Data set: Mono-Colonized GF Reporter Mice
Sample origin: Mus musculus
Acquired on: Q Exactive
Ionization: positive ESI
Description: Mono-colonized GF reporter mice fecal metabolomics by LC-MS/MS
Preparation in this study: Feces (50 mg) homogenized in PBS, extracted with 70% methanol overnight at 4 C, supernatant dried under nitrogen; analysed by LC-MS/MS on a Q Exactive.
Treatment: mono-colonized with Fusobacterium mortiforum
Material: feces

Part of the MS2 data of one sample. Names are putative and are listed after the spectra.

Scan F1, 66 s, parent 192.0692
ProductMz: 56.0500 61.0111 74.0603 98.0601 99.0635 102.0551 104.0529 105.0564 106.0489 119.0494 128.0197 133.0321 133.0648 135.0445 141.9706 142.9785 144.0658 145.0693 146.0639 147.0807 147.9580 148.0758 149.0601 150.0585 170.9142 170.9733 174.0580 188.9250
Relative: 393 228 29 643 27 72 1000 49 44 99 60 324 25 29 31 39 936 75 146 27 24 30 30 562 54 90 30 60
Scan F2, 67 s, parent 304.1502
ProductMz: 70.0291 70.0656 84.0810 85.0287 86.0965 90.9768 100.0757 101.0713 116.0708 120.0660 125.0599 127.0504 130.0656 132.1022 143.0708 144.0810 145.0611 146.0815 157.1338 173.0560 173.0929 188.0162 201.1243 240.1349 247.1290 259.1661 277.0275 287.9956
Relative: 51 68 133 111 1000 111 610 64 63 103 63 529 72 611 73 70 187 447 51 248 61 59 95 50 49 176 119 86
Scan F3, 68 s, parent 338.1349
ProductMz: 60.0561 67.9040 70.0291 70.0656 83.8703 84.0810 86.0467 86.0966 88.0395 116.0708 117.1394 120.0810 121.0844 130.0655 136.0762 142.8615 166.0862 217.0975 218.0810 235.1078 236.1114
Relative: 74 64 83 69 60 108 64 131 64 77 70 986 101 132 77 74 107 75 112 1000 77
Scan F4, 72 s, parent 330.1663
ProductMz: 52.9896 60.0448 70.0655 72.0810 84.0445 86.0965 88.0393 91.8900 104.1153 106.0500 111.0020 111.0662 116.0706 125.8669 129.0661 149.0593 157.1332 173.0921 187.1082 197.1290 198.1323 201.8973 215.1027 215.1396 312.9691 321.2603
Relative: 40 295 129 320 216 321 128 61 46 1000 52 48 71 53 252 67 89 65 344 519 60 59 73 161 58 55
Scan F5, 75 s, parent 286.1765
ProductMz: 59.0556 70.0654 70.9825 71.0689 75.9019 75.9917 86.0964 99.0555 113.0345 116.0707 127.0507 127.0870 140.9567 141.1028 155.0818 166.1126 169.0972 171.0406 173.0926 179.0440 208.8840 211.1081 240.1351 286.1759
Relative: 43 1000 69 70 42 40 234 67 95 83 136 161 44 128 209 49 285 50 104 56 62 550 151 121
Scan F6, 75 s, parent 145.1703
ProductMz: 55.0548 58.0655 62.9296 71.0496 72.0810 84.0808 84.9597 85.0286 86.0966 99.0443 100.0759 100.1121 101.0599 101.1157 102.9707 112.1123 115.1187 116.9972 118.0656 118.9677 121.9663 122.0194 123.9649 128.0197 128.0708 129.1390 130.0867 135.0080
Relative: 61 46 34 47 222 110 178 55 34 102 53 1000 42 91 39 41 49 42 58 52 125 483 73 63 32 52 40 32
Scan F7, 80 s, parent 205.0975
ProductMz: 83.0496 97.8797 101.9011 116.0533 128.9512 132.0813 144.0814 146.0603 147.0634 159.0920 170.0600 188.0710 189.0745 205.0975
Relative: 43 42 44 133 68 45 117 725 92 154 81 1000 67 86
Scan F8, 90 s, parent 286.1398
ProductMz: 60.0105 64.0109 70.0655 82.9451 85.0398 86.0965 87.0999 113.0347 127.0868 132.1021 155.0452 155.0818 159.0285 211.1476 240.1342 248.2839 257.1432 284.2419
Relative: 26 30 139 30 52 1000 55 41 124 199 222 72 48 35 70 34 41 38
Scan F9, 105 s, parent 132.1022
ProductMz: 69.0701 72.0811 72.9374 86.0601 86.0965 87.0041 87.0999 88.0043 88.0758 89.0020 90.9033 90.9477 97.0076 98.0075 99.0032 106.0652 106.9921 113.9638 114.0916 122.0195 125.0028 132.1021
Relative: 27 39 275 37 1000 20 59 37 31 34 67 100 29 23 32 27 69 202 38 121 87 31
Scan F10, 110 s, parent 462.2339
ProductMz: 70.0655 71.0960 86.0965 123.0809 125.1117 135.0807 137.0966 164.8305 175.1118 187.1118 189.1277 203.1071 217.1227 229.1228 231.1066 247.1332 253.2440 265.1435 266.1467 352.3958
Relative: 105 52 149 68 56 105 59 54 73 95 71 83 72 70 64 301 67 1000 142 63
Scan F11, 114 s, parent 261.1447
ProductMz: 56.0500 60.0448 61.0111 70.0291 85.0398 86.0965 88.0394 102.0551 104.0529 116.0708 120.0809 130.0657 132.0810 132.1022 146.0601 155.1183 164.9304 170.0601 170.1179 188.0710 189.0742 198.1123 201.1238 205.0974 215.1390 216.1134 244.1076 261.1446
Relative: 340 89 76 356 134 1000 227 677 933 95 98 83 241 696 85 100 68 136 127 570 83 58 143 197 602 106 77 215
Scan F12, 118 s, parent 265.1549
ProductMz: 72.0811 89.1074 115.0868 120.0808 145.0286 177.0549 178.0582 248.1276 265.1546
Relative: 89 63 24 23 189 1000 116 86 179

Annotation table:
F1 (192.0692): [M+H]+ of N-acetyl-dl-methionine (C7H13NO3S); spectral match. CSCCC(N=C(C)O)C(=O)O Ambiguous: CCCC(=O)NC(CS)C(=O)O fits too. (Organic acids and derivatives > Carboxylic acids and derivatives).
Peak assignments: m/z 56.0500 C3H6N+; m/z 61.0111 C2H5S+; m/z 98.0601 C5H8NO+; m/z 102.0551 C4H8NO2+; m/z 104.0529 C4H10NS+; m/z 133.0321 C5H9O2S+; m/z 144.0658 C6H10NO3+; m/z 146.0639 C6H12NOS+; m/z 150.0585 C5H12NO2S+; m/z 174.0580 C7H12NO2S+
F2 (304.1502): Likely formula C12H21N3O6 ([M+H]+, ion C12H22N3O6+).
Peak assignments: m/z 70.0291 C3H4NO+; m/z 70.0656 C4H8N+; m/z 84.0810 C5H10N+; m/z 85.0287 C4H5O2+; m/z 86.0965 C5H12N+; m/z 100.0757 C5H10NO+; m/z 101.0713 C4H9N2O+; m/z 116.0708 C5H10NO2+; m/z 120.0660 C4H10NO3+; m/z 125.0599 C7H9O2+; m/z 127.0504 C5H7N2O2+; m/z 130.0656 C9H8N+; m/z 132.1022 C6H14NO2+; m/z 143.0708 C7H11O3+; m/z 144.0810 C10H10N+; m/z 145.0611 C5H9N2O3+; m/z 146.0815 C6H12NO3+; m/z 157.1338 C8H17N2O+; m/z 173.0560 C6H9N2O4+; m/z 173.0929 C7H13N2O3+; m/z 201.1243 C9H17N2O3+; m/z 240.1349 C11H18N3O3+; m/z 247.1290 C10H19N2O5+
F3 (338.1349): Likely formula C15H19N3O6 ([M+H]+, ion C15H20N3O6+).
Ranked candidates for C15H19N3O6 [M+H]+: Asp-Phe-Gly, NC(CC(=O)O)C(=O)NC(Cc1ccccc1)C(=O)NCC(=O)O (0.47); NC(CC(=O)NC(Cc1ccccc1)C(=O)NCC(=O)O)C(=O)O (in silico) (0.03); none of these (0.50)
Peak assignments: m/z 70.0291 C3H4NO+; m/z 70.0656 C4H8N+; m/z 84.0810 C5H10N+; m/z 86.0966 C5H12N+; m/z 88.0395 C3H6NO2+; m/z 116.0708 C5H10NO2+; m/z 120.0810 C8H10N+; m/z 130.0655 C9H8N+; m/z 136.0762 C8H10NO+; m/z 166.0862 C9H12NO2+; m/z 217.0975 C12H13N2O2+; m/z 218.0810 C12H12NO3+; m/z 235.1078 C12H15N2O3+
F4 (330.1663): The ion is C14H24N3O6+.
Peak assignments: m/z 60.0448 C2H6NO+; m/z 70.0655 C4H8N+; m/z 72.0810 C4H10N+; m/z 84.0445 C4H6NO+; m/z 86.0965 C5H12N+; m/z 88.0393 C3H6NO2+; m/z 106.0500 C3H8NO3+; m/z 116.0706 C5H10NO2+; m/z 129.0661 C5H9N2O2+; m/z 149.0593 C9H9O2+; m/z 157.1332 C8H17N2O+; m/z 173.0921 C7H13N2O3+; m/z 187.1082 C8H15N2O3+; m/z 197.1290 C10H17N2O2+; m/z 215.1027 C9H15N2O4+; m/z 215.1396 C10H19N2O3+
F5 (286.1765): Likely formula C13H23N3O4 ([M+H]+, ion C13H24N3O4+).
Peak assignments: m/z 70.0654 C4H8N+; m/z 86.0964 C5H12N+; m/z 99.0555 C4H7N2O+; m/z 113.0345 C4H5N2O2+; m/z 116.0707 C5H10NO2+; m/z 127.0507 C5H7N2O2+; m/z 127.0870 C6H11N2O+; m/z 141.1028 C7H13N2O+; m/z 155.0818 C7H11N2O2+; m/z 169.0972 C8H13N2O2+; m/z 171.0406 C6H7N2O4+; m/z 173.0926 C7H13N2O3+; m/z 211.1081 C10H15N2O3+; m/z 240.1351 C11H18N3O3+; m/z 286.1759 C13H24N3O4+ (precursor)
F6 (145.1703): Likely formula C8H20N2 ([M+H]+, ion C8H21N2+). Likely class: Organonitrogen compounds.
Peak assignments: m/z 55.0548 C4H7+; m/z 58.0655 C3H8N+; m/z 72.0810 C4H10N+; m/z 100.1121 C6H14N+; m/z 129.1390 C7H17N2+
F7 (205.0975): Tryptophan, C11H12N2O2, [M+H]+, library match (level 2). SMILES NC(Cc1c[nH]c2ccccc12)C(=O)O Could also be O=C(O)CNCc1c[nH]c2ccccc12. Class: Organoheterocyclic compounds / Indoles and derivatives.
Peak assignments: m/z 132.0813 C9H10N+; m/z 144.0814 C10H10N+; m/z 146.0603 C9H8NO+; m/z 159.0920 C10H11N2+; m/z 170.0600 C11H8NO+; m/z 188.0710 C11H10NO2+; m/z 205.0975 C11H13N2O2+ (precursor)
F8 (286.1398): Likely formula C12H19N3O5 ([M+H]+, ion C12H20N3O5+). Likely class: Carboxylic acids and derivatives.
Ranked candidates for C12H19N3O5 [M+H]+: CC(C)CC(NC(=O)CCC1NC(=O)NC1=O)C(=O)O (0.26); none of these (0.74)
Peak assignments: m/z 70.0655 C4H8N+; m/z 85.0398 C3H5N2O+; m/z 86.0965 C5H12N+; m/z 113.0347 C4H5N2O2+; m/z 127.0868 C6H11N2O+; m/z 132.1021 C6H14NO2+; m/z 155.0452 C6H7N2O3+; m/z 155.0818 C7H11N2O2+; m/z 159.0285 C6H7O5+; m/z 240.1342 C11H18N3O3+
F9 (132.1022): Likely formula C6H13NO2 ([M+H]+, ion C6H14NO2+). Likely class: Carboxylic acids and derivatives.
Ranked candidates for C6H13NO2 [M+H]+: Leucine, CC(C)CC(N)C(=O)O (0.29); Isoleucine, CCC(C)C(N)C(=O)O (0.12); Norleucine, CCCCC(N)C(=O)O (0.05); none of these (0.54)
Peak assignments: m/z 86.0965 C5H12N+; m/z 132.1021 C6H14NO2+ (precursor)
F10 (462.2339): Likely formula C21H32O10 ([M+NH4]+, ion C21H36NO10+). Likely class: Prenol lipids.
Ranked candidates for C21H32O10 [M+NH4]+: dihydrophaseic acid 4-O-glucoside, CC(C=CC1(O)C2(C)COC1(C)CC(OC1OC(CO)C(O)C(O)C1O)C2)=CC(=O)O (0.42); CC1C2(OC3OC(CO)C(O)C(O)C3O)CC34CC(=O)OC3(CC(O)C4C)C1(C)CO2 (0.11); none of these (0.47)
Peak assignments: m/z 123.0809 C8H11O+; m/z 135.0807 C9H11O+; m/z 137.0966 C9H13O+; m/z 175.1118 C12H15O+; m/z 187.1118 C13H15O+; m/z 189.1277 C13H17O+; m/z 203.1071 C13H15O2+; m/z 217.1227 C14H17O2+; m/z 229.1228 C15H17O2+; m/z 247.1332 C15H19O3+; m/z 265.1435 C15H21O4+
F11 (261.1447): Likely formula C11H20N2O5 ([M+H]+, ion C11H21N2O5+). Likely class: Carboxylic acids and derivatives.
Peak assignments: m/z 56.0500 C3H6N+; m/z 60.0448 C2H6NO+; m/z 70.0291 C3H4NO+; m/z 85.0398 C3H5N2O+; m/z 86.0965 C5H12N+; m/z 88.0394 C3H6NO2+; m/z 102.0551 C4H8NO2+; m/z 116.0708 C5H10NO2+; m/z 120.0809 C8H10N+; m/z 130.0657 C9H8N+; m/z 132.0810 C9H10N+; m/z 132.1022 C6H14NO2+; m/z 146.0601 C9H8NO+; m/z 155.1183 C8H15N2O+; m/z 170.1179 C9H16NO2+; m/z 198.1123 C10H16NO3+; m/z 201.1238 C9H17N2O3+; m/z 215.1390 C10H19N2O3+; m/z 261.1446 C11H21N2O5+ (precursor)
F12 (265.1549): Level 2: Feruloylputrescine | C14H20N2O3 | [M+H]+ | COc1cc(C=CC(=O)NCCCCN)ccc1O.
Peak assignments: m/z 72.0811 C4H10N+; m/z 89.1074 C4H13N2+; m/z 115.0868 C5H11N2O+; m/z 145.0286 C9H5O2+; m/z 177.0549 C10H9O3+ feruloyl acylium; m/z 248.1276 C14H18NO3+; m/z 265.1546 C14H21N2O3+ (precursor)
